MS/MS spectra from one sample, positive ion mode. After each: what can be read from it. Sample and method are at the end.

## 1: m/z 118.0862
101.058 / 26 <C5H9O2+ (NH3 lost)>; 102.014 / 21; 107.087 / 3; 118.085 / 100 <C5H12NO2+ precursor>
Interpretation: The ion is C5H12NO2+. Confidence 0.97. Retention 4.0 min.

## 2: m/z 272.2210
83.086 / 9 <C6H11+>; 90.055 / 100 <C3H8NO2+>; 109.103 / 11; 113.130 / 8; 162.107 / 7; 183.175 / 10 <C12H23O+ (C3H7NO2 lost)>; 221.184 / 7; 235.206 / 10; 237.174 / 8; 237.223 / 8; 255.241 / 10; 256.191 / 7 <C14H26NO3+ (CH4 lost)>; 257.204 / 8; 272.220 / 50 <C15H30NO3+ precursor>
Interpretation: C15H30NO3+; most likely C15H29NO3 as [M+H]+. No structure assigned. Class: Carboxylic acids and derivatives. Confidence 0.94. Retention 5.9 min.

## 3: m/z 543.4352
90.054 / 32 <C3H8NO2+>; 91.061 / 3; 101.060 / 3; 109.103 / 3; 112.085 / 3; 123.114 / 3; 151.096 / 3; 183.175 / 9 <C12H23O+>; 245.198 / 3; 272.223 / 100 <C15H30NO3+>; 273.227 / 12; 407.274 / 3; 484.852 / 3; 541.812 / 3
Interpretation: The ion is C30H59N2O6+. Class: Carboxylic acids and derivatives. Confidence 0.99. Retention 5.9 min.

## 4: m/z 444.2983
89.059 / 10 <C4H9O2+>; 97.103 / 7; 133.085 / 18 <C6H13O3+>; 146.097 / 6; 151.098 / 39 <C6H15O4+>; 232.061 / 7; 254.247 / 11; 344.056 / 7; 347.315 / 100 <C20H43O4+ (H3NO3S lost)>; 348.316 / 33; 349.317 / 7; 364.337 / 23; 365.349 / 8; 424.925 / 8
Interpretation: C20H46NO7S+; most likely C20H42O7S as [M+NH4]+. No structure assigned. Class: Organic sulfuric acids and derivatives. Confidence 0.91. Retention 7.1 min.
Structure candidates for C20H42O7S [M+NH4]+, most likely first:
- 2-[2-(2-tetradecoxyethoxy)ethoxy]ethyl hydrogen sulfate, CCCCCCCCCCCCCCOCCOCCOCCOS(=O)(=O)O 0.50
- something else 0.50

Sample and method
Organism: Homo sapiens
Instrument: maXis
Time: week 9
Material: skin swab, Face
Treatment: personal products resumed
Clinical group: healthy
Method: C18 positive ESI, maXis Q-TOF
Project: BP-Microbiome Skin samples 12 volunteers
